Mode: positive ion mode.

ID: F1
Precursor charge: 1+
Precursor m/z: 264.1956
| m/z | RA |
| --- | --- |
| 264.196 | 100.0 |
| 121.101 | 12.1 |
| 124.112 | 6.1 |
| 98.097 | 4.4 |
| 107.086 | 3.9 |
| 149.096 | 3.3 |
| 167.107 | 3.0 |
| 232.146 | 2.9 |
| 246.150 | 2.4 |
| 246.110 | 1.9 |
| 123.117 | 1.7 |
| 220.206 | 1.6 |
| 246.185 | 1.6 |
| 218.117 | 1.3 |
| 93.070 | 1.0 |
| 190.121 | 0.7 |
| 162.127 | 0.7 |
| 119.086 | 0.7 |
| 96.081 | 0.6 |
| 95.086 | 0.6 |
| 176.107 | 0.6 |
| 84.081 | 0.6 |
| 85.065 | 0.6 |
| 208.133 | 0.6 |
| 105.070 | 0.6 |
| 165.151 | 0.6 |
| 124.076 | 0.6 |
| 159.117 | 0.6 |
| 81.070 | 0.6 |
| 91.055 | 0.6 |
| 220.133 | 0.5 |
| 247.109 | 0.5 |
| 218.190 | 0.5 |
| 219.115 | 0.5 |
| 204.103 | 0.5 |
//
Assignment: The ion is C16H26NO2+. It comes off at 4.0 min.
Peak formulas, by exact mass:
- 264.196 = C16H26NO2+ (precursor)
- 246.185 = C16H24NO+ loss of H2O
- 232.146 = C15H20O2+•
- 220.206 = C15H26N+ loss of CO2
- 220.133 = C13H18NO2+ loss of C3H8
- 218.190 = C15H24N+ loss of CH2O2
- 208.133 = C12H18NO2+ loss of C4H8
- 176.107 = C11H14NO+ loss of C5H12O
- 167.107 = C10H15O2+ loss of C6H11N
- 162.127 = C11H16N+
- 159.117 = C12H15+
- 149.096 = C10H13O+
- 124.112 = C8H14N+
- 124.076 = C7H10NO+
- 123.117 = C9H15+
- 119.086 = C9H11+
- 107.086 = C8H11+
- 105.070 = C8H9+
- 98.097 = C6H12N+
- 96.081 = C6H10N+
- 95.086 = C7H11+
- 93.070 = C7H9+
- 91.055 = C7H7+
- 85.065 = C5H9O+
- 84.081 = C5H10N+
- 81.070 = C6H9+

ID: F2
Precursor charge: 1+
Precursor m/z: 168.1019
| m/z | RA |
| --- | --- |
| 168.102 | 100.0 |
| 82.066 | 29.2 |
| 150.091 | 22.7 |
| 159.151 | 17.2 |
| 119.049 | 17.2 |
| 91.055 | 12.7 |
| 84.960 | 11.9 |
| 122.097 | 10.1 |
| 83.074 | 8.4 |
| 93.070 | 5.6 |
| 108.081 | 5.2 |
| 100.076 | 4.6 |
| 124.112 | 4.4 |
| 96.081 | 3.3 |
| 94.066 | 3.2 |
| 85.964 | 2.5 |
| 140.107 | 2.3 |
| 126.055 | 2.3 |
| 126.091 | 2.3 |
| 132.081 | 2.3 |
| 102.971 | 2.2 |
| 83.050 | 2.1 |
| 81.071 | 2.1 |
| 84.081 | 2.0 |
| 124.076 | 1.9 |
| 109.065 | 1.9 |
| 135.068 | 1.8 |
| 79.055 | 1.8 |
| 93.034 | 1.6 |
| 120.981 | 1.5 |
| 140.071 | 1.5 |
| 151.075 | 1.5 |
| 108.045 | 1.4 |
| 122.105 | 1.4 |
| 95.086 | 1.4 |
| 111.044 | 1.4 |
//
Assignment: The ion is C9H14NO2+. It comes off at 4.0 min.
Peak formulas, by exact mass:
- 168.102 = C9H14NO2+ (precursor)
- 151.075 = C9H11O2+ loss of NH3
- 150.091 = C9H12NO+ loss of H2O
- 140.107 = C8H14NO+ loss of CO
- 140.071 = C7H10NO2+ loss of C2H4
- 132.081 = C9H10N+ loss of 2 H2O
- 126.091 = C7H12NO+ loss of C2H2O
- 126.055 = C6H8NO2+ loss of C3H6
- 124.112 = C8H14N+ loss of CO2
- 124.076 = C7H10NO+ loss of C2H4O
- 122.097 = C8H12N+ loss of CH2O2
- 119.049 = C8H7O+ loss of CH7NO
- 111.044 = C6H7O2+ loss of C3H7N
- 109.065 = C7H9O+ loss of C2H5NO
- 108.081 = C7H10N+ loss of C2H4O2
- 108.045 = C6H6NO+ loss of C3H8O
- 100.076 = C5H10NO+ loss of C4H4O
- 96.081 = C6H10N+ loss of C3H4O2
- 95.086 = C7H11+ loss of C2H3NO2
- 94.066 = C6H8N+ loss of C3H6O2
- 93.070 = C7H9+ loss of C2H5NO2
- 93.034 = C6H5O+ loss of C3H9NO
- 91.055 = C7H7+ loss of C2H7NO2
- 84.081 = C5H10N+ loss of C4H4O2
- 83.050 = C5H7O+ loss of C4H7NO
- 82.066 = C5H8N+ loss of C4H6O2
- 81.071 = C6H9+ loss of C3H5NO2
- 79.055 = C6H7+ loss of C3H7NO2

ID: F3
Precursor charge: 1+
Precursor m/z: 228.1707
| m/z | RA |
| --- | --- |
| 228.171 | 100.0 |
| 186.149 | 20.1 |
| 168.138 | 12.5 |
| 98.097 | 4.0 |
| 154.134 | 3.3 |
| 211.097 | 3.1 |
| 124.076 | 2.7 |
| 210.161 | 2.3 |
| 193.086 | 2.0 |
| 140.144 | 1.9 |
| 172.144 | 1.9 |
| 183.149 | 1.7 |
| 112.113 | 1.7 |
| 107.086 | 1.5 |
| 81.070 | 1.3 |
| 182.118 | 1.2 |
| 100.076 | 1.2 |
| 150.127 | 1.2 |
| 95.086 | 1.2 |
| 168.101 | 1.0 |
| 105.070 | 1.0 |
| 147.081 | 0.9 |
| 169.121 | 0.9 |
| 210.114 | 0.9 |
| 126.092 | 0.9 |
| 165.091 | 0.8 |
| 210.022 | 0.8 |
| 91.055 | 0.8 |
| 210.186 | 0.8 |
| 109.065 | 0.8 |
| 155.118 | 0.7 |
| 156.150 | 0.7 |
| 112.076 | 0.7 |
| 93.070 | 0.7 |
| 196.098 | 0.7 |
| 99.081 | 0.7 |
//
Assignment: Ion formula probably C11H22N3O2+. It comes off at 3.9 min.
Peak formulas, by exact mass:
- 228.171 = C11H22N3O2+ (precursor)
- 210.161 = C11H20N3O+ loss of H2O
- 186.149 = C10H20NO2+ loss of CH2N2
- 183.149 = C10H19N2O+ loss of CH3NO
- 182.118 = C10H16NO2+ loss of CH6N2
- 172.144 = C8H18N3O+ loss of C3H4O
- 168.138 = C10H18NO+ loss of CH4N2O
- 168.101 = C9H14NO2+ loss of C2H8N2
- 154.134 = C8H16N3+ loss of C3H6O2
- 150.127 = C10H16N+ loss of CH6N2O2
- 140.144 = C9H18N+ loss of C2H4N2O2
- 126.092 = C7H12NO+
- 124.076 = C7H10NO+
- 112.113 = C7H14N+
- 107.086 = C8H11+
- 105.070 = C8H9+
- 100.076 = C5H10NO+
- 98.097 = C6H12N+
- 95.086 = C7H11+
- 81.070 = C6H9+

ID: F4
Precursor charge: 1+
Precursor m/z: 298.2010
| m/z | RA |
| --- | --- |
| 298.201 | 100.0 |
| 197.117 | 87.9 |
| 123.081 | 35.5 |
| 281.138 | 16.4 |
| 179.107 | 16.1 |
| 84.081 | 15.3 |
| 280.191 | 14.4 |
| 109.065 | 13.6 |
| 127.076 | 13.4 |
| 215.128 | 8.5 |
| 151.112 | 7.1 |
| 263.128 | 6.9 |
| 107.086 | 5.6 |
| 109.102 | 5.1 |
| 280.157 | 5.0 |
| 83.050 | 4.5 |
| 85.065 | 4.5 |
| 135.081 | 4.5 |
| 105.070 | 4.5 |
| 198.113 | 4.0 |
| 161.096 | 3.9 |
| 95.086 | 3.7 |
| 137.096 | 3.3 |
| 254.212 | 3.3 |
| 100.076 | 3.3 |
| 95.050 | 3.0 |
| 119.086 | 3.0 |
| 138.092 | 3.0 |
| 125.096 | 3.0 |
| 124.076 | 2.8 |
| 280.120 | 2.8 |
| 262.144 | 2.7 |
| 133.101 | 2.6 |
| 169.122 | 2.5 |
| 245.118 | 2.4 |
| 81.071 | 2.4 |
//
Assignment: Ion formula probably C16H28NO4+. It comes off at 3.9 min.
Peak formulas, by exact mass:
- 298.201 = C16H28NO4+ (precursor)
- 280.191 = C16H26NO3+ loss of H2O
- 215.128 = C11H19O4+ loss of C5H9N
- 198.113 = C10H16NO3+
- 197.117 = C11H17O3+
- 179.107 = C11H15O2+
- 161.096 = C11H13O+
- 151.112 = C10H15O+
- 135.081 = C9H11O+
- 127.076 = C7H11O2+
- 123.081 = C8H11O+
- 109.102 = C8H13+
- 109.065 = C7H9O+
- 107.086 = C8H11+
- 105.070 = C8H9+
- 95.086 = C7H11+
- 85.065 = C5H9O+
- 84.081 = C5H10N+
- 83.050 = C5H7O+

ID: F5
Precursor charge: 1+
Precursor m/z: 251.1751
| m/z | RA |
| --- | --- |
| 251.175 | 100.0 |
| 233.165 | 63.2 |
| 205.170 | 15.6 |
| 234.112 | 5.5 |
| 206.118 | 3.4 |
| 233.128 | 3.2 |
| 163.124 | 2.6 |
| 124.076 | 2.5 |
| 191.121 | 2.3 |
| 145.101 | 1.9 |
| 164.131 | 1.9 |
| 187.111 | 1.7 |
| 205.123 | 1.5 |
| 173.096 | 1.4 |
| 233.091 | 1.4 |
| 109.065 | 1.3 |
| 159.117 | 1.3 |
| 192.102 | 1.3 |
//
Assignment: Likely formula C14H22N2O2 ([M+H]+, ion C14H23N2O2+). It comes off at 4.0 min.
Peak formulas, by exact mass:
- 251.175 = C14H23N2O2+ (precursor)
- 233.165 = C14H21N2O+ loss of H2O
- 206.118 = C12H16NO2+ loss of C2H7N
- 205.170 = C13H21N2+ loss of CH2O2
- 163.124 = C10H15N2+ loss of C4H8O2

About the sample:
Source given for the study: environmental samples
Instrument: Q Exactive
Study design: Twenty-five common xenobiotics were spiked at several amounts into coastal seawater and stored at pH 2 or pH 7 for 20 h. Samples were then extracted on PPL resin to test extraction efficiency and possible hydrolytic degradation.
Dose: 100 ng
Setting: coastal seawater pier
Storage ph: 7
Material: seawater extracted on PPL resin
Treatment: xenobiotic mix spike
Time: 20 h
Dataset: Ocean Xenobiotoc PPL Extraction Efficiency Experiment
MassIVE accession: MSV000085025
